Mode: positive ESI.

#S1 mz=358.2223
95.086	31 <C7H11+>
97.065	42 <C6H9O+>
99.045	31 <C5H7O2+>
99.081	20 <C6H11O+>
101.060	25 <C5H9O2+>
107.086	17 <C8H11+>
109.065	31 <C7H9O+>
109.102	20 <C8H13+>
111.044	12 <C6H7O2+>
111.081	22 <C7H11O+>
113.060	20 <C6H9O2+>
115.076	12 <C6H11O2+>
119.086	14 <C9H11+>
121.101	19
123.081	100
125.060	9 <C7H9O2+>
125.096	10 <C8H13O+>
127.076	12 <C7H11O2+>
137.096	32
139.075	13 <C8H11O2+>
147.117	9 <C11H15+>
153.091	14 <C9H13O2+>
155.107	29 <C9H15O2+>
165.091	11 <C10H13O2+>
169.086	40 <C9H13O3+>
197.117	19 <C11H17O3+>
240.232	24 <C15H30NO+>
241.236	60
Annotation?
Composition C18H32NO6+; not identified further. Observed at 547 s.

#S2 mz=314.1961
95.050	24 <C6H7O+>
109.065	19 <C7H9O+>
113.060	31 <C6H9O2+>
127.075	75 <C7H11O2+>
137.060	17 <C8H9O2+>
145.101	6 <C11H13+>
169.086	100 <C9H13O3+>
173.096	10
173.132	17 <C13H17+>
183.117	13 <C14H15+>
201.127	30 <C14H17O+>
211.112	4 <C15H15O+>
219.138	10 <C14H19O2+ loss of C2H9NO3>
229.122	45 <C15H17O2+ loss of CH11NO3>
233.154	7 <C15H21O2+ loss of CH7NO3>
247.133	35
261.148	8 <C16H21O3+ loss of 2 H2O + NH3>
265.143	7
279.159	19 <C16H23O4+ loss of H2O + NH3>
297.170	8 <C16H25O5+ loss of NH3>
Which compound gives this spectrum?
Likely formula C16H24O5 ([M+NH4]+, ion C16H28NO5+). Observed at 547 s.

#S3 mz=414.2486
81.070	27 <C6H9+>
93.070	28 <C7H9+>
95.086	42 <C7H11+>
97.065	93 <C6H9O+>
99.044	41 <C5H7O2+>
101.060	25 <C5H9O2+>
107.086	48 <C8H11+>
109.065	69 <C7H9O+>
109.101	47 <C8H13+>
111.044	39 <C6H7O2+>
111.081	69 <C7H11O+>
113.060	57 <C6H9O2+>
115.076	53 <C6H11O2+>
119.086	27 <C9H11+>
121.101	56
123.081	100
123.117	31 <C9H15+>
125.060	27 <C7H9O2+>
125.096	28 <C8H13O+>
127.076	29 <C7H11O2+>
133.101	26 <C10H13+>
135.080	32 <C9H11O+>
137.096	64
139.075	53 <C8H11O2+>
151.075	26 <C9H11O2+>
153.091	40 <C9H13O2+>
169.086	71 <C9H13O3+>
195.102	26 <C11H15O3+>
Identity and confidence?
Ion formula probably C21H36NO7+. Observed at 543 s.

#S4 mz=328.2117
93.070	14 <C7H9+>
95.086	15 <C7H11+>
97.065	43 <C6H9O+>
98.985	25
99.045	56 <C5H7O2+>
101.060	64 <C5H9O2+>
107.086	15 <C8H11+>
109.065	53 <C7H9O+>
109.102	12 <C8H13+>
111.081	51 <C7H11O+>
113.060	18 <C6H9O2+>
121.101	23
123.081	98
125.096	11 <C8H13O+>
135.081	17 <C9H11O+>
136.088	19 <C9H12O+•>
138.068	21 <C8H10O2+•>
139.075	100 <C8H11O2+>
141.091	20 <C8H13O2+>
147.117	12 <C11H15+>
151.112	11 <C10H15O+>
153.091	42 <C9H13O2+>
175.112	20 <C12H15O+>
183.102	94 <C10H15O3+>
193.122	14 <C12H17O2+>
195.102	30 <C11H15O3+>
236.141	13 <C14H20O3+•>
254.151	25 <C14H22O4+•>
Annotation?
Likely formula C17H26O5 ([M+NH4]+, ion C17H30NO5+). Observed at 558 s.

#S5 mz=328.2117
81.071	6 <C6H9+>
85.065	6 <C5H9O+>
95.086	7 <C7H11+>
97.065	10 <C6H9O+>
99.045	12 <C5H7O2+>
101.060	7 <C5H9O2+>
107.086	9 <C8H11+>
109.065	58 <C7H9O+>
111.081	11 <C7H11O+>
113.060	15 <C6H9O2+>
115.076	9 <C6H11O2+>
121.101	9
123.081	65
135.117	7 <C10H15+>
139.039	15 <C7H7O3+>
141.091	18 <C8H13O2+>
151.075	6 <C9H11O2+>
153.091	6 <C9H13O2+>
169.086	20 <C9H13O3+>
181.050	22
183.102	100 <C10H15O3+>
191.143	8 <C13H19O+>
199.060	17 <C9H11O5+>
209.117	7 <C12H17O3+>
215.143	6 <C15H19O+>
233.154	6 <C15H21O2+ loss of C2H9NO3>
293.174	6
311.186	6 <C17H27O5+ loss of NH3>
Identity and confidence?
Composition C17H30NO5+; not identified further. Observed at 552 s.

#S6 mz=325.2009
81.071	18 <C6H9+>
93.070	40 <C7H9+>
95.086	41 <C7H11+>
97.065	63 <C6H9O+>
99.045	41 <C5H7O2+>
101.060	17 <C5H9O2+>
105.070	16 <C8H9+>
107.086	43 <C8H11+>
109.065	25 <C7H9O+>
109.102	38 <C8H13+>
111.045	15 <C6H7O2+>
111.081	35 <C7H11O+>
113.060	54 <C6H9O2+>
119.086	23 <C9H11+>
121.101	100
123.081	85
123.117	18 <C9H15+>
125.096	21 <C8H13O+>
131.086	15 <C10H11+>
133.101	18 <C10H13+>
135.081	15 <C9H11O+>
137.096	28
139.075	31 <C8H11O2+>
149.096	34 <C10H13O+>
159.117	14 <C12H15+>
167.107	29 <C10H15O2+>
223.132	16
279.196	15 <C17H27O3+ loss of CH2O2>
What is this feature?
Ion formula probably C18H29O5+. Observed at 562 s.

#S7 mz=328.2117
81.071	13 <C6H9+>
95.086	23 <C7H11+>
97.065	19 <C6H9O+>
99.045	22 <C5H7O2+>
101.060	13 <C5H9O2+>
107.086	15 <C8H11+>
109.065	55 <C7H9O+>
109.102	16 <C8H13+>
111.044	15 <C6H7O2+>
111.081	12 <C7H11O+>
113.060	15 <C6H9O2+>
121.101	14
123.081	44
135.117	12 <C10H15+>
137.096	20
141.091	15 <C8H13O2+>
147.117	14 <C11H15+>
149.096	12 <C10H13O+>
169.086	100 <C9H13O3+>
191.143	19 <C13H19O+>
215.143	14 <C15H19O+>
233.154	15 <C15H21O2+ loss of C2H9NO3>
261.148	13
275.165	13 <C17H23O3+ loss of 2 H2O + NH3>
279.159	14
293.175	21 <C17H25O4+ loss of H2O + NH3>
293.212	13
311.186	12 <C17H27O5+ loss of NH3>
Best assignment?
Likely formula C17H26O5 ([M+NH4]+, ion C17H30NO5+). Observed at 546 s.

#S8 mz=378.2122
75.045	6 <C3H7O2+>
79.055	16 <C6H7+>
81.070	10 <C6H9+>
83.050	11 <C5H7O+>
83.086	7 <C6H11+>
85.029	7 <C4H5O2+>
85.065	20 <C5H9O+>
91.055	8 <C7H7+>
93.070	14 <C7H9+>
95.050	18 <C6H7O+>
95.086	29 <C7H11+>
97.065	100 <C6H9O+>
99.045	52 <C5H7O2+>
99.081	6 <C6H11O+>
101.060	22 <C5H9O2+>
107.086	11 <C8H11+>
109.065	12 <C7H9O+>
109.102	13 <C8H13+>
111.081	32 <C7H11O+>
113.060	25 <C6H9O2+>
115.076	27 <C6H11O2+>
121.101	7
123.081	26
131.070	7 <C6H11O3+>
137.096	8
141.091	13 <C8H13O2+>
155.107	11 <C9H15O2+>
361.203	7
What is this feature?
Composition C17H32NO8+; not identified further. Observed at 547 s.
Possible structures for C17H28O8 [M+NH4]+ (probability): C(OCC(COCC1CO1)(COCC1CO1)COCC1CO1)C1CO1, p=21% | something else, p=79%

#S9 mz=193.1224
85.065	29 <C5H9O+>
107.086	12 <C8H11+ loss of C4H6O2>
109.065	35 <C7H9O+ loss of C5H8O>
133.101	5 <C10H13+ loss of C2H4O2>
135.081	100 <C9H11O+ loss of C3H6O>
175.112	4 <C12H15O+ loss of H2O>
193.122	6 <C12H17O2+ (precursor)>
Annotation?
Composition C12H17O2+; not identified further. Observed at 556 s.

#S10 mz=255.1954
83.086	13 <C6H11+>
85.065	18 <C5H9O+>
95.086	32 <C7H11+>
107.086	52 <C8H11+>
109.102	84 <C8H13+>
111.081	14 <C7H11O+>
113.060	30 <C6H9O2+>
113.096	11 <C7H13O+>
119.086	11 <C9H11+>
121.101	49
123.081	16
123.117	14 <C9H15+>
133.101	10 <C10H13+>
135.117	28 <C10H15+>
137.096	29
151.112	17 <C10H15O+>
151.148	10 <C11H19+>
159.117	12 <C12H15+ loss of C3H12O3>
161.132	31 <C12H17+ loss of C3H10O3>
175.148	20 <C13H19+ loss of C2H8O3>
177.128	23 <C12H17O+ loss of C3H10O2>
177.164	54 <C13H21+ loss of C2H6O3>
179.143	30 <C12H19O+ loss of C3H8O2>
191.179	66 <C14H23+ loss of CH2O2 + H2O>
201.164	16 <C15H21+ loss of 3 H2O>
219.174	64 <C15H23O+ loss of 2 H2O>
237.185	100 <C15H25O2+ loss of H2O>
255.195	11 <C15H27O3+ (precursor)>
What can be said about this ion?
Composition C15H27O3+; not identified further. Observed at 550 s.

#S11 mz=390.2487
81.071	24 <C6H9+>
83.086	24 <C6H11+>
85.065	28 <C5H9O+>
93.070	28 <C7H9+>
95.086	44 <C7H11+>
97.065	72 <C6H9O+>
99.045	39 <C5H7O2+>
99.081	23 <C6H11O+>
101.060	26 <C5H9O2+>
107.086	32 <C8H11+>
109.065	39 <C7H9O+>
109.102	41 <C8H13+>
111.044	32 <C6H7O2+>
111.081	62 <C7H11O+>
113.060	100 <C6H9O2+>
115.076	26 <C6H11O2+>
119.086	18 <C9H11+>
121.101	36
123.081	56
123.117	28 <C9H15+>
125.096	28 <C8H13O+>
137.096	25
139.075	20 <C8H11O2+>
141.091	17 <C8H13O2+>
153.091	34 <C9H13O2+>
169.086	19 <C9H13O3+>
171.102	25 <C9H15O3+>
390.252	23 <C19H36NO7+ (precursor)>
What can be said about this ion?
Likely formula C19H32O7 ([M+NH4]+, ion C19H36NO7+). Observed at 562 s.

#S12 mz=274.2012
95.086	5 <C7H11+>
107.086	5 <C8H11+>
109.101	5 <C8H13+>
113.060	21 <C6H9O2+>
119.086	6 <C9H11+>
121.101	22
123.117	11 <C9H15+>
137.096	7
151.148	8 <C11H19+>
161.132	35 <C12H17+>
179.143	100 <C12H19O+ loss of C2H9NO3>
197.154	30 <C12H21O2+ loss of C2H7NO2>
207.138	62 <C13H19O2+ loss of CH9NO2>
211.169	8 <C13H23O2+ loss of CH5NO2>
225.148	5
239.164	12
243.159	38
257.174	16
Best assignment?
Likely formula C14H24O4 ([M+NH4]+, ion C14H28NO4+). Observed at 549 s.

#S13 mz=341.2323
81.070	30 <C6H9+>
93.071	27 <C7H9+>
95.086	64 <C7H11+>
97.065	71 <C6H9O+>
99.045	61 <C5H7O2+>
107.086	48 <C8H11+>
109.065	39 <C7H9O+>
109.102	73 <C8H13+>
111.044	32 <C6H7O2+>
111.081	42 <C7H11O+>
113.060	46 <C6H9O2+>
115.076	25 <C6H11O2+>
119.086	35 <C9H11+>
121.101	59
123.081	100
123.117	35 <C9H15+>
127.075	26 <C7H11O2+>
135.117	25 <C10H15+>
137.096	50
139.076	28 <C8H11O2+>
139.112	26 <C9H15O+>
149.133	37 <C11H17+>
212.100	50
263.165	27 <C16H23O3+ loss of C3H10O2>
287.201	30 <C19H27O2+ loss of 3 H2O>
291.160	30
295.227	30
305.211	28 <C19H29O3+ loss of 2 H2O>
What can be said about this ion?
Composition C19H33O5+; not identified further. Observed at 560 s.

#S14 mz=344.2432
81.071	11 <C6H9+>
85.065	16 <C5H9O+>
93.070	15 <C7H9+>
95.086	27 <C7H11+>
97.065	41 <C6H9O+>
99.045	18 <C5H7O2+>
99.081	39 <C6H11O+>
101.060	29 <C5H9O2+>
107.086	18 <C8H11+>
109.065	18 <C7H9O+>
109.102	12 <C8H13+>
111.081	11 <C7H11O+>
113.060	19 <C6H9O2+>
115.076	100 <C6H11O2+>
121.101	65
123.081	20
123.117	17 <C9H15+>
125.096	22 <C8H13O+>
127.076	26 <C7H11O2+>
137.096	9
139.076	9 <C8H11O2+>
139.112	16 <C9H15O+>
143.107	14 <C8H15O2+>
149.096	10 <C10H13O+>
211.052	8
263.164	10
291.159	9
327.216	16
What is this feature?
Composition C18H34NO5+; not identified further. Observed at 552 s.

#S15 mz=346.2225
81.071	19 <C6H9+>
85.065	15 <C5H9O+>
93.070	12 <C7H9+>
95.086	18 <C7H11+>
97.065	21 <C6H9O+>
99.045	17 <C5H7O2+>
99.081	30 <C6H11O+>
101.060	34 <C5H9O2+>
107.086	17 <C8H11+>
109.065	20 <C7H9O+>
109.102	28 <C8H13+>
111.081	44 <C7H11O+>
113.060	100 <C6H9O2+>
119.086	8 <C9H11+>
121.101	14
123.081	33
123.117	13 <C9H15+>
125.096	14 <C8H13O+>
127.076	58 <C7H11O2+>
135.117	8 <C10H15+>
137.096	16
141.091	21 <C8H13O2+>
153.091	10 <C9H13O2+>
169.086	8 <C9H13O3+>
219.138	9 <C14H19O2+>
237.148	10
265.143	17
297.169	10
What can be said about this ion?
Composition C17H32NO6+; not identified further. Observed at 543 s.

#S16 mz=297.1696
95.050	39 <C6H7O+>
95.086	9 <C7H11+>
97.065	11 <C6H9O+>
107.086	12 <C8H11+>
109.065	34 <C7H9O+>
109.102	15 <C8H13+>
111.081	11 <C7H11O+>
113.060	42 <C6H9O2+>
115.076	9 <C6H11O2+>
119.086	15 <C9H11+>
121.101	13
123.081	24
125.096	12 <C8H13O+>
127.076	100 <C7H11O2+>
133.101	11 <C10H13+>
137.060	21 <C8H9O2+>
145.101	19 <C11H13+>
159.117	16 <C12H15+>
163.112	13 <C11H15O+>
169.086	72 <C9H13O3+>
173.096	14
173.133	30 <C13H17+>
183.117	17 <C14H15+>
187.112	9 <C13H15O+>
201.127	40 <C14H17O+ loss of C2H8O4>
219.138	13 <C14H19O2+ loss of C2H6O3>
229.122	39 <C15H17O2+ loss of CH8O3>
247.133	23 <C15H19O3+ loss of CH6O2>
Annotation?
Composition C16H25O5+; not identified further. Observed at 548 s.

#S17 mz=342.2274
95.086	36 <C7H11+>
97.065	39 <C6H9O+>
99.045	43 <C5H7O2+>
101.060	23 <C5H9O2+>
107.086	35 <C8H11+>
109.102	56 <C8H13+>
111.044	100 <C6H7O2+>
111.081	60 <C7H11O+>
113.060	53 <C6H9O2+>
121.101	74
123.081	91
123.117	29 <C9H15+>
125.096	24 <C8H13O+>
137.096	48
139.075	49 <C8H11O2+>
149.096	25 <C10H13O+>
151.112	24 <C10H15O+>
153.091	23 <C9H13O2+>
157.086	21 <C8H13O3+>
167.107	31 <C10H15O2+>
177.128	21 <C12H17O+>
178.131	23
270.193	25
278.219	22
288.204	45
289.180	22 <C18H25O3+ loss of 2 H2O + NH3>
306.214	35
307.191	32 <C18H27O4+ loss of H2O + NH3>
Annotation?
Ion formula probably C18H32NO5+. Observed at 553 s.

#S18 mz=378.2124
79.055	18 <C6H7+>
81.071	16 <C6H9+>
83.050	16 <C5H7O+>
83.086	14 <C6H11+>
85.029	10 <C4H5O2+>
85.065	34 <C5H9O+>
91.055	10 <C7H7+>
93.070	20 <C7H9+>
95.050	22 <C6H7O+>
95.086	39 <C7H11+>
97.065	100 <C6H9O+>
99.045	76 <C5H7O2+>
99.081	10 <C6H11O+>
101.060	45 <C5H9O2+>
107.086	15 <C8H11+>
109.065	15 <C7H9O+>
109.102	20 <C8H13+>
111.081	57 <C7H11O+>
113.060	43 <C6H9O2+>
115.076	84 <C6H11O2+>
121.101	12
123.081	39
137.096	13
141.091	27 <C8H13O2+>
155.107	12 <C9H15O2+>
248.149	17 <C11H22NO5+>
343.188	13
361.202	12
Annotation?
Composition C17H32NO8+; not identified further. Observed at 553 s.
Possible structures for C17H28O8 [M+NH4]+ (probability): C(OCC(COCC1CO1)(COCC1CO1)COCC1CO1)C1CO1, p=21% | something else, p=79%

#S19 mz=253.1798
81.071	18 <C6H9+>
83.086	23 <C6H11+>
95.086	32 <C7H11+>
107.086	58 <C8H11+>
109.102	79 <C8H13+>
111.081	23 <C7H11O+>
113.060	54 <C6H9O2+>
119.086	71 <C9H11+>
121.101	60
123.081	46
123.117	100 <C9H15+>
125.096	66 <C8H13O+>
133.101	42 <C10H13+>
135.117	21 <C10H15+>
137.096	90
147.117	26 <C11H15+>
149.133	32 <C11H17+>
155.107	47 <C9H15O2+ loss of C6H10O>
159.117	38 <C12H15+ loss of C3H10O3>
175.112	19 <C12H15O+ loss of C3H10O2>
175.148	45 <C13H19+ loss of C2H6O3>
177.127	68 <C12H17O+ loss of C3H8O2>
189.164	30 <C14H21+ loss of CH2O2 + H2O>
193.159	70 <C13H21O+ loss of C2H4O2>
195.138	24 <C12H19O2+ loss of C3H6O>
217.159	34 <C15H21O+ loss of 2 H2O>
235.169	52 <C15H23O2+ loss of H2O>
253.180	18 <C15H25O3+ (precursor)>
Identity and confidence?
Composition C15H25O3+; not identified further. Observed at 544 s.

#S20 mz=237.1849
93.070	11 <C7H9+>
95.086	36 <C7H11+>
99.081	9 <C6H11O+>
107.086	38 <C8H11+>
109.102	53 <C8H13+>
111.081	22 <C7H11O+>
113.096	9 <C7H13O+>
119.086	15 <C9H11+>
121.101	52
123.044	10 <C7H7O2+>
123.081	20
123.117	11 <C9H15+>
125.096	13 <C8H13O+>
133.101	17 <C10H13+>
135.117	21 <C10H15+>
137.096	57
151.112	36 <C10H15O+ loss of C5H10O>
159.117	20 <C12H15+ loss of C3H10O2>
161.133	41 <C12H17+ loss of C3H8O2>
163.112	9 <C11H15O+ loss of C4H10O>
163.148	11 <C12H19+ loss of C3H6O2>
175.148	28 <C13H19+ loss of C2H6O2>
177.128	39 <C12H17O+ loss of C3H8O>
177.164	46 <C13H21+ loss of C2H4O2>
179.143	49 <C12H19O+ loss of C3H6O>
201.164	21 <C15H21+ loss of 2 H2O>
219.174	54 <C15H23O+ loss of H2O>
237.185	100 <C15H25O2+ (precursor)>
What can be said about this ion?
Composition C15H25O2+; not identified further. Class: Prenol lipids. Observed at 556 s.

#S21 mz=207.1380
81.070	7 <C6H9+>
93.071	10 <C7H9+>
95.050	8 <C6H7O+>
95.086	34 <C7H11+>
105.070	18 <C8H9+>
107.086	18 <C8H11+>
109.065	5 <C7H9O+ loss of C6H10O>
109.102	14 <C8H13+ loss of C5H6O2>
113.060	5 <C6H9O2+ loss of C7H10>
119.086	40 <C9H11+ loss of C4H8O2>
121.101	45
123.081	17
133.101	29 <C10H13+ loss of C3H6O2>
137.096	54
141.091	6 <C8H13O2+ loss of C5H6>
147.081	10 <C10H11O+ loss of C3H8O>
147.117	44 <C11H15+ loss of C2H4O2>
149.096	9 <C10H13O+ loss of C3H6O>
149.132	5 <C11H17+ loss of C2H2O2>
157.101	17 <C12H13+ loss of CH6O2>
161.096	5 <C11H13O+ loss of C2H6O>
161.133	76 <C12H17+ loss of CH2O2>
165.091	5 <C10H13O2+ loss of C3H6>
165.127	6 <C11H17O+ loss of C2H2O>
175.112	56 <C12H15O+ loss of CH4O>
179.143	100 <C12H19O+ loss of CO>
189.128	21 <C13H17O+ loss of H2O>
207.138	64 <C13H19O2+ (precursor)>
Best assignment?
Composition C13H19O2+; not identified further. Observed at 551 s.

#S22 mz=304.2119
75.045	9 <C3H7O2+>
79.055	33 <C6H7+>
81.071	21 <C6H9+>
93.070	9 <C7H9+>
95.050	11 <C6H7O+>
95.086	21 <C7H11+>
97.065	100 <C6H9O+>
99.045	30 <C5H7O2+>
99.081	35 <C6H11O+>
101.060	64 <C5H9O2+>
107.086	12 <C8H11+>
109.102	15 <C8H13+>
111.081	32 <C7H11O+>
113.060	10 <C6H9O2+>
115.076	46 <C6H11O2+>
121.101	15
123.081	11
123.117	11 <C9H15+>
125.060	9 <C7H9O2+>
135.117	17 <C10H15+>
159.117	9 <C12H15+>
177.128	20 <C12H17O+>
205.123	9 <C13H17O2+ loss of C2H13NO3>
209.154	14 <C13H21O2+ loss of C2H9NO3>
229.143	14 <C12H21O4+ loss of C3H9NO>
255.159	10 <C14H23O4+ loss of CH7NO>
255.196	13
304.214	15 <C15H30NO5+ (precursor)>
What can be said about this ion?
Composition C15H30NO5+; not identified further. Observed at 552 s.

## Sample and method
Source given for the study: environmental samples
Mass spectrometer: Q Exactive
Extract: solid-phase extraction, PPL cartridge
Setting: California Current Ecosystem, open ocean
Material: seawater dissolved organic matter
Project: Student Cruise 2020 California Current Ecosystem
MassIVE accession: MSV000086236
